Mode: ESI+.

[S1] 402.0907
[151.0749,1]  [193.0040,5][C6H6N2NaO2S+]  [207.0195,3]  [225.0299,7]  [257.0017,1]
[264.0738,2][C13H11N3NaO2+ loss of C4H10OS2]  [290.0893,12]  [291.0928,1]  [292.0689,1]  [306.0839,4]
[307.0917,6]  [308.0998,22][C15H15N3NaO3+ loss of C2H6S2]  [309.1035,2]  [310.0613,35][C14H13N3NaO2S+ loss of C3H8OS]  [311.0645,3]
[354.0879,4][C16H17N3NaO3S+ loss of CH4S]  [355.0938,1]  [358.0647,5][C15H17N3NaO2S2+ loss of C2H4O]  [359.0668,1]  [402.0906,100][precursor]
Best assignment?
Likely formula C17H21N3O3S2 ([M+Na]+, ion C17H21N3NaO3S2+). Likely class: Carboxylic acids and derivatives. It comes off at 3.6 min.
Ranked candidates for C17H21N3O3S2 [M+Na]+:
  CSC1(Cc2c[nH]c3ccccc23)NC(=O)C(SC)(C(C)O)NC1=O, p=36%
  CSC1(Cc2c[nH]c3ccccc23)N=C(O)C(CO)(SC)N(C)C1=O, p=16%
  CSC1(CO)NC(=O)C(Cc2c[nH]c3ccccc23)(SC)N(C)C1=O, p=4%
  none of these, p=44%

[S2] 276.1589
[67.0542,4][C5H7+]  [81.0698,5][C6H9+ loss of C10H13NO3]  [86.0600,4][C4H8NO+ loss of C12H14O2]  [91.0541,4][C7H7+ loss of C9H15NO3]  [93.0698,15][C7H9+ loss of C9H13NO3]
[95.0490,100][C6H7O+ loss of C10H15NO2]  [95.0854,4][C7H11+ loss of C9H11NO3]  [96.0522,4]  [105.0697,46][C8H9+ loss of C8H13NO3]  [109.0646,10][C7H9O+ loss of C9H13NO2]
[111.0803,6][C7H11O+ loss of C9H11NO2]  [121.0646,9][C8H9O+ loss of C8H13NO2]  [122.0962,17][C8H12N+ loss of C8H10O3]  [137.0595,85][C8H9O2+ loss of C8H13NO]  [138.0627,5]
[139.0751,4][C8H11O2+ loss of C8H11NO]  [200.1067,32][C13H14NO+ loss of C3H8O2]  [216.1378,5][C14H18NO+ loss of C2H4O2]  [233.0805,4]  [258.1484,66][C16H20NO2+ loss of H2O]
[259.1520,6]  [276.1583,9][precursor]
Identity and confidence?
The ion is C16H22NO3+. It comes off at 3.6 min.

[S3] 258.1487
[67.0542,5][C5H7+ loss of C11H13NO2]  [81.0698,8][C6H9+ loss of C10H11NO2]  [93.0697,14][C7H9+ loss of C9H11NO2]  [95.0490,100][C6H7O+ loss of C10H13NO]  [95.0853,5][C7H11+ loss of C9H9NO2]
[105.0697,49][C8H9+ loss of C8H11NO2]  [107.0854,11][C8H11+ loss of C8H9NO2]  [109.0646,8][C7H9O+ loss of C9H11NO]  [111.0802,6][C7H11O+ loss of C9H9NO]  [121.0646,6][C8H9O+ loss of C8H11NO]
[121.1010,6]  [122.0962,12][C8H12N+ loss of C8H8O2]  [124.1119,16][C8H14N+ loss of C8H6O2]  [137.0595,77][C8H9O2+ loss of C8H11N]  [137.1322,6][C10H17+ loss of C6H3NO2]
[141.0291,7]  [153.0908,5][C9H13O2+ loss of C7H7N]  [170.1172,11][C9H16NO2+ loss of C7H4]  [200.1066,34][C13H14NO+ loss of C3H6O]  [216.1379,6][C14H18NO+ loss of C2H2O]
[223.1325,8]  [258.1482,41][precursor]
Annotation?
Likely formula C16H19NO2 ([M+H]+, ion C16H20NO2+). It comes off at 3.6 min.

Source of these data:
Source: Alternaria
MS platform: Q Exactive
Material: fungal culture extract
Extract: ethyl acetate
Method: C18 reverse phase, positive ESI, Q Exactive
Time: 3 weeks
Study: Chemical and Genetic Fungal Diversity
